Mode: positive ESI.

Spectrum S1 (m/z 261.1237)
strong (>30%): 170.097 [C12H12N+ (C2H5NO3 lost)] 184.076 [C12H10NO+ (C2H7NO2 lost)] 188.071 [C11H10NO2+ (C3H7NO lost)] 226.086 [C14H12NO2+ (H2O + NH3 lost)] 244.097 [C14H14NO3+ (NH3 lost)] 261.124 [precursor]
medium (5-30%): 130.065 [C9H8N+] 132.081 [C9H10N+] 144.081 [C10H10N+] 145.076 [C9H9N2+] 146.060 [C9H8NO+] 156.081 [C11H10N+] 158.096 [C11H12N+] 172.076 [C11H10NO+ (C3H7NO2 lost)] 182.097 [C13H12N+ (CH5NO3 lost)] 183.068 188.107 [C12H14NO+ (C2H3NO2 lost)] 197.107 [C13H13N2+ (CH2O2 + H2O lost)] 198.092 [C13H12NO+ (CH5NO2 lost)] 202.086 [C12H12NO2+ (C2H5NO lost)] 215.118 [C13H15N2O+ (CH2O2 lost)] 217.098 [C12H13N2O2+ (C2H4O lost)] 243.113 [C14H15N2O2+ (H2O lost)]
weak (<5%): 118.065 160.076 [C10H10NO+] 186.091
Ion C14H17N2O3+; neutral C14H16N2O3, RDBE 8; structure open. Retention time: 165 s.

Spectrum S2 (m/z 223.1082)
strong (>30%): 120.081 [C8H10N+ phenylalanine immonium] 166.087 [C9H12NO2+ (piece *NC(Cc1ccccc1)C(=O)O)]
medium (5-30%): 177.102 [C10H13N2O+ (CH2O2 lost)]
weak (<5%): 223.109 [precursor]
Neutral formula C11H14N2O3 ([M+H]+); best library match Glycyl-L-phenylalanine, SMILES c1ccccc1CC(NC(=O)CN)C(=O)O. A positional isomer or stereoisomer could give the same spectrum. Retention time: 77 s.

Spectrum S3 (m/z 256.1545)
strong (>30%): 198.113 [C10H16NO3+ (C3H6O lost)]
medium (5-30%): 156.066 [C7H10NO3+] 167.086 [C13H11+ (H11NO4 lost)] 256.155 [precursor]
weak (<5%): 110.060 [C6H8NO+] 116.034
Level 4: C13H22NO4+. Retention time: 178 s.

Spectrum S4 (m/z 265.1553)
strong (>30%): 72.081 [C4H10N+ valine immonium]
medium (5-30%): 55.055 [C4H7+] 120.081 [C8H10N+ phenylalanine immonium] 166.086 [C9H12NO2+ (piece *NC(Cc1ccccc1)C(=O)O)]
weak (<5%): 265.155 [precursor]
[M+H]+, C14H20N2O3, CC(C)C(N)C(=O)NC(Cc1ccccc1)C(=O)O, Valylphenylalanine [level 2] Stereochemistry is not determined. Retention time: 111 s.

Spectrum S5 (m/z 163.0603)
strong (>30%): 63.045 [C2H7O2+] 91.039 [C3H7O3+ (C3H4O2 lost)]
medium (5-30%): 85.029 [C4H5O2+ (C2H6O3 lost)] 89.060 [C4H9O2+ (C2H2O3 lost)] 101.044 116.966 127.038 [C6H7O3+ (2 H2O lost)] 131.050 139.982
weak (<5%): 58.022 72.967 83.054 149.044 [C5H9O5+ (CH2 lost)]
Composition C6H11O5+; not identified further. Retention time: 211 s.

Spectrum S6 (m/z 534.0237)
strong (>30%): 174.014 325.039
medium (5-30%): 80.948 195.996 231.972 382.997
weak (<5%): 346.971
No confident match or formula. Retention time: 54 s.

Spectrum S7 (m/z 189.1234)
strong (>30%): 86.097 [C5H12N+] 132.102 [C6H14NO2+ (C2H3NO lost)] 143.118 [C7H15N2O+ (CH2O2 lost)]
weak (<5%): 189.123 [precursor]
Ion C8H17N2O3+, likely [M+H]+ of C8H16N2O3; structure open. Likely class: Carboxylic acids and derivatives. Retention time: 60 s.
Possible structures for C8H16N2O3 [M+H]+ (probability): Gly-Ile, CCC(C)C(NC(=O)CN)C(=O)O, p=16%; Gly-Leu, CC(C)CC(NC(=O)CN)C(=O)O, p=12%; none of these, p=72%

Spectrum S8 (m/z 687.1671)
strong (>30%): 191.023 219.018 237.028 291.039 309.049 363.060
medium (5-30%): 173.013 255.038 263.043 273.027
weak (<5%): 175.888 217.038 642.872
Unassigned. Retention time: 75 s.

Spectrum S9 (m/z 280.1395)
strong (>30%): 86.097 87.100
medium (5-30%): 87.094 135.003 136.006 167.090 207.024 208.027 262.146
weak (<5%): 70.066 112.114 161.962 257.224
Unknown. Retention time: 212 s.

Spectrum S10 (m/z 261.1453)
strong (>30%): 84.045 [C4H6NO+] 86.097 [C5H12N+] 132.102 [C6H14NO2+]
medium (5-30%): 130.050 [C5H8NO3+] 194.941 198.113 [C10H16NO3+ (CH5NO2 lost)] 244.118 [C11H18NO5+ (NH3 lost)] 261.148
weak (<5%): 120.081
Putatively gamma-Glutamylleucine (C11H20N2O5, [M+H]+): CC(C)CC(NC(=O)CCC(N)C(=O)O)C(=O)O Regioisomers cannot be ruled out by MS2. Belongs to Organic acids and derivatives / Carboxylic acids and derivatives. Retention time: 107 s.

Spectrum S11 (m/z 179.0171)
strong (>30%): 101.003 [C2H6NaOS+ (C2H6OS lost)]
medium (5-30%): 62.982 88.998 118.972 121.065 128.986 132.987 146.997 160.982 165.007
weak (<5%): 133.017
Composition C4H12NaO2S2+; not identified further. This ion alone may not settle the call. Retention time: 47 s.

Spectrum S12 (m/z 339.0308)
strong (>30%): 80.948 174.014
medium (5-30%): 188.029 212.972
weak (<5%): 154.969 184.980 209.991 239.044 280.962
Unknown. Retention time: 54 s.

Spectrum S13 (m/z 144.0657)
strong (>30%): 84.045 [C4H6NO+ (C2H4O2 lost)] 84.960 98.060 [C5H8NO+ (CH2O2 lost)] 144.066 [precursor]
medium (5-30%): 103.054
weak (<5%): 55.018 70.066 [C4H8N+ (C2H2O3 lost)] 102.970 116.071
Composition C6H10NO3+; not identified further. Retention time: 62 s.

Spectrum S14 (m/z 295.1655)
strong (>30%): 86.097 [C5H12N+] 136.076 [C8H10NO+]
medium (5-30%): 182.082 [C9H12NO3+] 295.166 [precursor]
weak (<5%): 120.081 [C8H10N+] 165.055 [C9H9O3+] 249.160 [C14H21N2O2+ (CH2O2 lost)]
Ile-Tyr, C15H22N2O4, [M+H]+, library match (level 2). SMILES CCC(C)C(N)C(=O)NC(Cc1ccc(O)cc1)C(=O)O No standard was run, so an isomer is possible. Retention time: 91 s.

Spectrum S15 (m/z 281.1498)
strong (>30%): 72.081 [C4H10N+ valine immonium] 136.076 [C8H10NO+ tyrosine immonium]
medium (5-30%): 55.055 [C4H7+] 86.097 165.055 [C9H9O3+ (piece *C(Cc1ccc(O)cc1)C(=O)O)] 182.081 [C9H12NO3+ (piece *NC(Cc1ccc(O)cc1)C(=O)O)] 281.150 [precursor]
weak (<5%): 120.081
Putatively Val-Tyr (C14H20N2O4, [M+H]+): CC(C)C(N)C(=O)NC(Cc1ccc(O)cc1)C(=O)O. Class: Carboxylic acids and derivatives. Retention time: 70 s.

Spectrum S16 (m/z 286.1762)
strong (>30%): 70.066 [C4H8N+] 86.097 [C5H12N+] 116.071 [C5H10NO2+] 127.087 [C6H11N2O+] 173.092 [C7H13N2O3+]
medium (5-30%): 72.081 [C4H10N+] 155.082 [C7H11N2O2+] 171.113 183.113 222.077 229.155 [C11H21N2O3+ (C2H3NO lost)] 286.175 [precursor]
weak (<5%): 84.081 [C5H10N+] 129.102 [C6H13N2O+] 143.118 241.154
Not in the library, but it fragments like diprotin A (CCC(C)C(N)C(=O)N1CCCC1C(=O)NC(C(=O)O)C(C)CC) offset by -56.0626 = -C4H8. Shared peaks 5, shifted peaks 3. Likely C13H23N3O4, observed as [M+H]+. The formula is firmer than the structure. Retention time: 82 s.

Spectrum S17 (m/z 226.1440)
strong (>30%): 126.055 [C6H8NO2+] 168.102 [C9H14NO2+ (C3H6O lost)] 185.042 226.144 [precursor]
medium (5-30%): 80.050 [C5H6N+]
Composition C12H20NO3+; not identified further. Retention time: 85 s.

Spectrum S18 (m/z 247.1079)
strong (>30%): 156.081 [C11H10N+ (C2H5NO3 lost)] 230.081 [C13H12NO3+ (NH3 lost)]
medium (5-30%): 130.065 [C9H8N+] 132.081 [C9H10N+] 144.081 [C10H10N+] 146.060 [C9H8NO+] 160.076 [C10H10NO+ (C3H5NO2 lost)] 170.060 [C11H8NO+ (C2H7NO2 lost)] 174.091 [C11H12NO+ (C2H3NO2 lost)] 184.076 [C12H10NO+ (CH5NO2 lost)] 188.071 [C11H10NO2+ (C2H5NO lost)] 202.086 [C12H12NO2+ (CH3NO lost)] 229.097 [C13H13N2O2+ (H2O lost)] 247.108 [precursor]
weak (<5%): 168.081 183.092 201.102 212.071 [C13H10NO2+ (H2O + NH3 lost)]
Ion C13H15N2O3+, likely [M+H]+ of C13H14N2O3; structure open. Retention time: 150 s.
Possible structures for C13H14N2O3 [M+H]+ (probability): O=C(O)C1Cc2c([nH]c3ccccc23)C(CO)N1, p=43%; 2-amino-5-(1H-indol-3-yl)-4-oxopentanoic acid, NC(CC(=O)Cc1c[nH]c2ccccc12)C(=O)O, p=4%; none of these, p=53%

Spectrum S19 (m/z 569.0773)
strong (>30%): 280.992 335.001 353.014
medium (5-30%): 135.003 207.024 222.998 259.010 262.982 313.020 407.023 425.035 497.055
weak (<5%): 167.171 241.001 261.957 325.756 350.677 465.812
No annotation. Retention time: 71 s.

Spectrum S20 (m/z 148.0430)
strong (>30%): 74.006 [C2H4NS+ (C3H6O2 lost)] 84.045 [C4H6NO+ (CH4OS lost)] 120.011 [C3H6NO2S+ (C2H4 lost)] 148.043 [precursor]
medium (5-30%): 102.001 [C3H4NOS+ (C2H6O lost)] 102.055 [C4H8NO2+ (CH2S lost)] 130.050
weak (<5%): 56.965 88.953 106.050
Composition C5H10NO2S+; not identified further. Retention time: 50 s.
Possible structures (probability): thiomorpholine-3-carboxylic acid, O=C(O)C1CSCCN1 as [M+H]+, p=21%; Hydroxyethylcysteine, NC(CSCCO)C(=O)O as [M+H-H2O]+, p=16%; none of these, p=63%

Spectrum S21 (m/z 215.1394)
strong (>30%): 72.081 [C4H10N+ valine immonium] 116.071 [C5H10NO2+ (piece *N1CCCC1C(=O)O)]
medium (5-30%): 70.065 [C4H8N+ pyrrolinium (proline/pyrrolidine immonium)] 215.140 [precursor]
weak (<5%): 86.097 [C5H12N+] 132.890
Neutral formula C10H18N2O3 ([M+H]+); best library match Valylproline, SMILES CC(C)C(N)C(=O)N1CCCC1C(=O)O. A positional isomer or stereoisomer could give the same spectrum. Retention time: 63 s.

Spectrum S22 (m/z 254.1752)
strong (>30%): 136.076 [C8H10NO+] 196.133 [C11H18NO2+ (C3H6O lost)] 254.175 [precursor]
medium (5-30%): 87.044 [C4H7O2+] 110.097 [C7H12N+] 147.065 154.086 [C8H12NO2+] 168.138 [C10H18NO+ (C4H6O2 lost)] 219.087
weak (<5%): 68.050 [C4H6N+] 95.060 112.087
Composition C14H24NO3+; not identified further. Retention time: 77 s.

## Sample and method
MS platform: Q Exactive
Material: Pickles
Extract: methanol-water 1:1
Method: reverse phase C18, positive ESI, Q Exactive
Data set: Burger ingredients common human diet
